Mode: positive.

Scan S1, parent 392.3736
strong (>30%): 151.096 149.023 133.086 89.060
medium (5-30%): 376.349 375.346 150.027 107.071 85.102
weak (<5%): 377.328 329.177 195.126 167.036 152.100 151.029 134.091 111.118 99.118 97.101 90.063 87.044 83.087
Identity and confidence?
C22H50NO4+; most likely C22H46O4 as [M+NH4]+. No structure assigned. Likely class: Organooxygen compounds. Confidence 0.96. Eluted at 390 s.
Peak formulas, by exact mass: 85.102 = C6H13+; 87.044 = C4H7O2+; 97.101 = C7H13+; 107.071 = C4H11O3+; 151.096 = C6H15O4+; 375.346 = C22H47O4+ (loss of NH3)
Chance of each structure for C22H46O4 [M+NH4]+: 2-[2-(2-hexadecoxyethoxy)ethoxy]ethanol, CCCCCCCCCCCCCCCCOCCOCCOCCO (60%); something else (40%)

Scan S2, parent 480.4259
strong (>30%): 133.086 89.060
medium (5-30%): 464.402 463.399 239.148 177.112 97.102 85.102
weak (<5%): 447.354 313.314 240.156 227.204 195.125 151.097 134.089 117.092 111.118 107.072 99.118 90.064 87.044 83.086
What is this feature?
C26H58NO6+; most likely C26H54O6 as [M+NH4]+. No structure assigned. Likely class: Organooxygen compounds. Confidence 0.96. Eluted at 394 s.
Peak formulas, by exact mass: 85.102 = C6H13+; 87.044 = C4H7O2+; 97.102 = C7H13+; 151.097 = C6H15O4+; 239.148 = C10H23O6+; 463.399 = C26H55O6+ (loss of NH3)
Chance of each structure for C26H54O6 [M+NH4]+: 2-[2-[2-[2-(2-hexadecoxyethoxy)ethoxy]ethoxy]ethoxy]ethanol, CCCCCCCCCCCCCCCCOCCOCCOCCOCCOCCO (30%); something else (70%)

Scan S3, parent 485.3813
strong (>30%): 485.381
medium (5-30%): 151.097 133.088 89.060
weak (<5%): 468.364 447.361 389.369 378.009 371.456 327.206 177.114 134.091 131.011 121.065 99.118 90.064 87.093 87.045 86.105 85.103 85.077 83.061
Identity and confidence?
C26H54NaO6+; most likely C26H54O6 as [M+Na]+. No structure assigned. Likely class: Organooxygen compounds. Another ion of the same compound would help confirm this. Confidence 0.92. Eluted at 395 s.
Peak formulas, by exact mass: 87.045 = C4H7O2+; 121.065 = C8H9O+; 151.097 = C6H15O4+; 485.381 = C26H54NaO6+ precursor

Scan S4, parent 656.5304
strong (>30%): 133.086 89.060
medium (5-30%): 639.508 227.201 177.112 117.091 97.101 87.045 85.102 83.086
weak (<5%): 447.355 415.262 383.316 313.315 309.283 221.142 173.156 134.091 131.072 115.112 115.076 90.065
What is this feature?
Composition C34H74NO10+; not identified further. Likely class: Organooxygen compounds. Confidence 1.00. Eluted at 399 s.
Peak formulas, by exact mass: 83.086 = C6H11+; 85.102 = C6H13+; 87.045 = C4H7O2+; 97.101 = C7H13+; 115.076 = C6H11O2+; 115.112 = C7H15O+; 117.091 = C6H13O2+; 227.201 = C14H27O2+

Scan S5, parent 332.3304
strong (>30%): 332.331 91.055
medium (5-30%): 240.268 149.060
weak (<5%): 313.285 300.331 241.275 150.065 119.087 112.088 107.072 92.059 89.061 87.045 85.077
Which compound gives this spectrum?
Composition C23H42N+; not identified further. Likely class: Benzene and substituted derivatives. Confidence 1.00. Eluted at 402 s.
Peak formulas, by exact mass: 91.055 = C7H7+; 240.268 = C16H34N+ (loss of C7H8); 332.331 = C23H42N+ precursor

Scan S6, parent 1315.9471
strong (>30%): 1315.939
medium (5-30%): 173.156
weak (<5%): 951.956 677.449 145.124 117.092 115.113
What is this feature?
No confident match or formula. Eluted at 422 s.

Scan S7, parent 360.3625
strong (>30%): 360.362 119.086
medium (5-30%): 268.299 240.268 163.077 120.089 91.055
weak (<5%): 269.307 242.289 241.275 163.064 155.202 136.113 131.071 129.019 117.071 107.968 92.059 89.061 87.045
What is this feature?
Composition C25H46N+; not identified further. Likely class: Benzene and substituted derivatives. Confidence 0.99. Eluted at 444 s.
Peak formulas, by exact mass: 91.055 = C7H7+; 119.086 = C9H11+; 240.268 = C16H34N+; 268.299 = C18H38N+ (loss of C7H8); 360.362 = C25H46N+ precursor

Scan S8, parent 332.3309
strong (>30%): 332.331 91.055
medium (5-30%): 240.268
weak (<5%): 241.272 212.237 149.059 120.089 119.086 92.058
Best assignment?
Composition C23H42N+; not identified further. Likely class: Benzene and substituted derivatives. Confidence 1.00. Eluted at 446 s.
Peak formulas, by exact mass: 91.055 = C7H7+; 119.086 = C9H11+; 240.268 = C16H34N+ (loss of C7H8); 332.331 = C23H42N+ precursor

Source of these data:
Source given for the study: environmental samples
MS platform: Q Exactive
Material: surface swab
Extract: 50% ethanol swab
Setting: roommates apartment
Project: MS Human Habitat Group 4
MassIVE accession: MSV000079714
